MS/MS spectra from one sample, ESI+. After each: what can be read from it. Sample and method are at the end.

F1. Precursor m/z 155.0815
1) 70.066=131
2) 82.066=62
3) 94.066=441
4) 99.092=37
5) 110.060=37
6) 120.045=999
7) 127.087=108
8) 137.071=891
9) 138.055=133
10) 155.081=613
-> Likely formula C7H10N2O2 ([M+H]+, ion C7H11N2O2+). tR 3.3 min.
Peak assignments: 155.081 C7H11N2O2+ (precursor); 138.055 C7H8NO2+ (NH3 lost); 137.071 C7H9N2O+ (H2O lost); 127.087 C6H11N2O+ (CO lost); 120.045 C7H6NO+ (H2O + NH3 lost); 94.066 C6H8N+ (CH3NO2 lost); 82.066 C5H8N+ (C2H3NO2 lost); 70.066 C4H8N+ (C3H3NO2 lost)

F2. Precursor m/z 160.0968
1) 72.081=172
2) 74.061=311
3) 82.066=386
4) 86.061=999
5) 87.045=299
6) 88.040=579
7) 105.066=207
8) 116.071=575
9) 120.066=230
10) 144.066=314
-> Composition C7H14NO3+; not identified further. tR 3.3 min.
Peak assignments: 144.066 C6H10NO3+ (CH4 lost); 120.066 C4H10NO3+ (C3H4 lost); 116.071 C5H10NO2+ (C2H4O lost); 88.040 C3H6NO2+ (C4H8O lost); 87.045 C4H7O2+ (C3H7NO lost); 86.061 C4H8NO+ (C3H6O2 lost); 82.066 C5H8N+ (C2H6O3 lost); 74.061 C3H8NO+ (C4H6O2 lost); 72.081 C4H10N+ (C3H4O3 lost)

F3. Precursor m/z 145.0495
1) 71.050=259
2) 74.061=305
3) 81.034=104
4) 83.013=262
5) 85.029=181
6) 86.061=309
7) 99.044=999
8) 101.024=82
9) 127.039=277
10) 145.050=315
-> Composition C6H9O4+; not identified further. tR 3.3 min.
Peak assignments: 145.050 C6H9O4+ (precursor); 127.039 C6H7O3+ (H2O lost); 101.024 C4H5O3+ (C2H4O lost); 99.044 C5H7O2+ (CH2O2 lost); 85.029 C4H5O2+ (C2H4O2 lost); 83.013 C4H3O2+ (C2H6O2 lost); 81.034 C5H5O+ (CH2O2 + H2O lost); 71.050 C4H7O+ (C2H2O3 lost)

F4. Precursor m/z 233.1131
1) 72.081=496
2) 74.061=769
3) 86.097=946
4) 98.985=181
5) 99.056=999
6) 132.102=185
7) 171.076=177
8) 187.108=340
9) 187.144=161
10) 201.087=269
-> Likely formula C9H16N2O5 ([M+H]+, ion C9H17N2O5+). tR 3.3 min.
Peak assignments: 201.087 C8H13N2O4+ (CH4O lost); 187.108 C8H15N2O3+ (CH2O2 lost); 171.076 C7H11N2O3+ (C2H6O2 lost); 132.102 C6H14NO2+; 99.056 C4H7N2O+; 86.097 C5H12N+; 74.061 C3H8NO+; 72.081 C4H10N+

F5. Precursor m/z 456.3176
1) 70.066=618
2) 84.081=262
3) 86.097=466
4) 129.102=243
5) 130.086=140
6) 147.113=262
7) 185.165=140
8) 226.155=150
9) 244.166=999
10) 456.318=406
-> Composition C22H42N5O5+; not identified further. Likely class: Polypeptides. tR 3.3 min.
Peak assignments: 456.318 C22H42N5O5+ (precursor); 244.166 C11H22N3O3+; 226.155 C11H20N3O2+; 185.165 C10H21N2O+; 147.113 C6H15N2O2+; 130.086 C6H12NO2+; 129.102 C6H13N2O+; 86.097 C5H12N+; 84.081 C5H10N+; 70.066 C4H8N+

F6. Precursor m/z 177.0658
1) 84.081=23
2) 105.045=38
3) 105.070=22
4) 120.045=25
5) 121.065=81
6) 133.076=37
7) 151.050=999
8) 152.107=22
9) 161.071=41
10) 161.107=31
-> Composition C9H9N2O2+; not identified further. tR 3.3 min.
Peak assignments: 151.050 C7H7N2O2+ (C2H2 lost); 121.065 C8H9O+ (CN2O lost)

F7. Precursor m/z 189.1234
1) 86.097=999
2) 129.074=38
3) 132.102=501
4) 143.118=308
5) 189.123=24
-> Likely formula C8H16N2O3 ([M+H]+, ion C8H17N2O3+). Likely class: Carboxylic acids and derivatives. tR 3.4 min.
Peak assignments: 189.123 C8H17N2O3+ (precursor); 143.118 C7H15N2O+ (CH2O2 lost); 132.102 C6H14NO2+ (C2H3NO lost); 86.097 C5H12N+
Candidates for C8H16N2O3 [M+H]+, with the chance of each: Gly-Ile, CCC(C)C(NC(=O)CN)C(=O)O 0.16; Gly-Leu, CC(C)CC(NC(=O)CN)C(=O)O 0.12; not listed 0.72

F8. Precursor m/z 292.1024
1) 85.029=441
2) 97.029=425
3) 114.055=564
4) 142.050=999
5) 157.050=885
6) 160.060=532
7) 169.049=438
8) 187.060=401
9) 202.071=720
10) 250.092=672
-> Composition C11H18NO8+; not identified further. tR 3.4 min.
Peak assignments: 250.092 C9H16NO7+ (C2H2O lost); 202.071 C8H12NO5+ (C3H6O3 lost); 187.060 C8H11O5+; 169.049 C8H9O4+; 160.060 C6H10NO4+; 157.050 C7H9O4+; 142.050 C6H8NO3+; 114.055 C5H8NO2+; 97.029 C5H5O2+; 85.029 C4H5O2+

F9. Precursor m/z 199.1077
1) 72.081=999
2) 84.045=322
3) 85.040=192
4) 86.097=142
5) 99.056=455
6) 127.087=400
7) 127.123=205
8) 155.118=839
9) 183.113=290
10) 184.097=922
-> Composition C9H15N2O3+; not identified further. tR 3.4 min.
Peak assignments: 155.118 C8H15N2O+ (CO2 lost); 127.123 C7H15N2+ (C2O3 lost); 127.087 C6H11N2O+ (C3H4O2 lost); 99.056 C4H7N2O+; 86.097 C5H12N+; 85.040 C3H5N2O+; 84.045 C4H6NO+; 72.081 C4H10N+

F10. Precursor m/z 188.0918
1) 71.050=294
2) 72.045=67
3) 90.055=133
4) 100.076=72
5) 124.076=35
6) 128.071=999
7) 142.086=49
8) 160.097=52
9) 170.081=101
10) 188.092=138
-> Composition C8H14NO4+; not identified further. tR 3.4 min.
Peak assignments: 188.092 C8H14NO4+ (precursor); 170.081 C8H12NO3+ (H2O lost); 160.097 C7H14NO3+ (CO lost); 142.086 C7H12NO2+ (CH2O2 lost); 128.071 C6H10NO2+ (C2H4O2 lost); 100.076 C5H10NO+ (C3H4O3 lost); 90.055 C3H8NO2+ (C5H6O2 lost); 72.045 C3H6NO+; 71.050 C4H7O+

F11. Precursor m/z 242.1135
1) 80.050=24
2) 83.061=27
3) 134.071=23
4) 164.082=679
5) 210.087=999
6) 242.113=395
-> Likely formula C10H15N3O4 ([M+H]+, ion C10H16N3O4+). tR 3.4 min.
Peak assignments: 242.113 C10H16N3O4+ (precursor); 210.087 C9H12N3O3+ (CH4O lost); 164.082 C8H10N3O+ (C2H6O3 lost)

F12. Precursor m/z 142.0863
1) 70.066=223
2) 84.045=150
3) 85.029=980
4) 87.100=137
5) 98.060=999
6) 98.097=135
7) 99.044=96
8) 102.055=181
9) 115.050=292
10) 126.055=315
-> Composition C7H12NO2+; not identified further. tR 3.5 min.
Peak assignments: 126.055 C6H8NO2+ (CH4 lost); 102.055 C4H8NO2+ (C3H4 lost); 99.044 C5H7O2+ (C2H5N lost); 98.097 C6H12N+ (CO2 lost); 98.060 C5H8NO+ (C2H4O lost); 85.029 C4H5O2+ (C3H7N lost); 84.045 C4H6NO+ (C3H6O lost); 70.066 C4H8N+ (C3H4O2 lost)

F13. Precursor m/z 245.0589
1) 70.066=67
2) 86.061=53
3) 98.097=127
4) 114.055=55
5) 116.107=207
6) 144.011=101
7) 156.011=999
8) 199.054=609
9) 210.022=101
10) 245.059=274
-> Likely formula C9H12N2O4S ([M+H]+, ion C9H13N2O4S+). Likely class: Carboxylic acids and derivatives. tR 3.5 min.
Peak assignments: 245.059 C9H13N2O4S+ (precursor); 210.022 C9H8NO3S+ (H2O + NH3 lost); 199.054 C8H11N2O2S+ (CH2O2 lost); 156.011 C6H6NO2S+ (C3H7NO2 lost); 144.011 C5H6NO2S+; 114.055 C5H8NO2+; 98.097 C6H12N+; 86.061 C4H8NO+; 70.066 C4H8N+

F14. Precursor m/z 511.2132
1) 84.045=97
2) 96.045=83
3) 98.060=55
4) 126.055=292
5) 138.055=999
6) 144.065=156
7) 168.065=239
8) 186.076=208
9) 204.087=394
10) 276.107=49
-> Composition C20H35N2O13+; not identified further. tR 3.5 min.
Peak assignments: 276.107 C11H18NO7+; 204.087 C8H14NO5+; 186.076 C8H12NO4+; 168.065 C8H10NO3+; 144.065 C6H10NO3+; 138.055 C7H8NO2+; 126.055 C6H8NO2+; 98.060 C5H8NO+; 96.045 C5H6NO+; 84.045 C4H6NO+

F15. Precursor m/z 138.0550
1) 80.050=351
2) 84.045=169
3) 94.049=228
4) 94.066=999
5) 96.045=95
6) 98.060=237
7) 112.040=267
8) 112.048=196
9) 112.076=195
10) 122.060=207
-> Composition C7H8NO2+; not identified further. May be an in-source fragment. tR 3.5 min.
Peak assignments: 112.040 C5H6NO2+ (C2H2 lost); 96.045 C5H6NO+ (C2H2O lost); 94.066 C6H8N+ (CO2 lost); 84.045 C4H6NO+ (C3H2O lost); 80.050 C5H6N+ (C2H2O2 lost)

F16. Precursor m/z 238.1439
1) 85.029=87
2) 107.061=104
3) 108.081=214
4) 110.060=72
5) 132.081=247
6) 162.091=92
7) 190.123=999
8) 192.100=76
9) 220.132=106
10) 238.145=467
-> Likely formula C13H19NO3 ([M+H]+, ion C13H20NO3+). tR 3.6 min.
Peak assignments: 238.145 C13H20NO3+ (precursor); 190.123 C12H16NO+ (CH4O2 lost); 162.091 C10H12NO+ (C3H8O2 lost); 132.081 C9H10N+; 110.060 C6H8NO+; 108.081 C7H10N+; 85.029 C4H5O2+

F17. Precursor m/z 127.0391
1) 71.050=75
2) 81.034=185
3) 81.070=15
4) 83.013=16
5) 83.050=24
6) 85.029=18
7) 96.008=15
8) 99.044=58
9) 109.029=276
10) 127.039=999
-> Composition C6H7O3+; not identified further. tR 3.6 min.
Peak assignments: 127.039 C6H7O3+ (precursor); 109.029 C6H5O2+ (H2O lost); 99.044 C5H7O2+ (CO lost); 85.029 C4H5O2+ (C2H2O lost); 83.050 C5H7O+ (CO2 lost); 83.013 C4H3O2+ (C2H4O lost); 81.034 C5H5O+ (CH2O2 lost); 71.050 C4H7O+ (C2O2 lost)

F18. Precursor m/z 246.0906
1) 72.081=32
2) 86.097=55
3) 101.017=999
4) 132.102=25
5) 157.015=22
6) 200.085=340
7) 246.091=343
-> Likely formula C9H15N3O3S ([M+H]+, ion C9H16N3O3S+). Likely class: Carboxylic acids and derivatives. tR 3.6 min.
Peak assignments: 246.091 C9H16N3O3S+ (precursor); 200.085 C8H14N3OS+ (CH2O2 lost); 101.017 C3H5N2S+; 86.097 C5H12N+
Candidates for C9H15N3O3S [M+H]+, with the chance of each: CC(C)C(NC(=O)C1CSC(N)=N1)C(=O)O (in silico) 0.21; not listed 0.79

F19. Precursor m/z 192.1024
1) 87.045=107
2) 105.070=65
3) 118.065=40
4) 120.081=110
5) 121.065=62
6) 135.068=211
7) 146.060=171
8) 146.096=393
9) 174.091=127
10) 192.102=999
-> Composition C11H14NO2+; not identified further. tR 3.6 min.
Peak assignments: 192.102 C11H14NO2+ (precursor); 174.091 C11H12NO+ (H2O lost); 146.096 C10H12N+ (CH2O2 lost); 146.060 C9H8NO+ (C2H6O lost); 135.068 C8H9NO+•; 121.065 C8H9O+ (C3H5NO lost); 120.081 C8H10N+ (C3H4O2 lost); 118.065 C8H8N+ (C3H6O2 lost); 105.070 C8H9+ (C3H5NO2 lost); 87.045 C4H7O2+

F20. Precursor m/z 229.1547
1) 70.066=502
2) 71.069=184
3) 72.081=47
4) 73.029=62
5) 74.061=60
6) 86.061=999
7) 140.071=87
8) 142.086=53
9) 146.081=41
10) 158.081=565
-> Composition C11H21N2O3+; not identified further. May be an in-source fragment. tR 3.6 min.
Peak assignments: 158.081 C7H12NO3+ (C4H9N lost); 146.081 C6H12NO3+ (C5H9N lost); 142.086 C7H12NO2+ (C4H9NO lost); 140.071 C7H10NO2+ (C4H11NO lost); 86.061 C4H8NO+; 74.061 C3H8NO+; 73.029 C3H5O2+; 72.081 C4H10N+; 70.066 C4H8N+

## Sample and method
Organism or sample type: Streptomyces clavuligerus
Study design: Streptomyces clavuligerus wild type and strains overexpressing frr, rpsL or rpsL variants (K88E, L90K, R94G) were grown on solid media and extracted with methanol or ethyl acetate. Untargeted LC-MS/MS and molecular networking were used to find specialized metabolites, including ones from silent gene clusters.
Strain: ATCC 27064
Dataset: Streptomyces clavuligerus Lab
Tags: Specialized metabolites
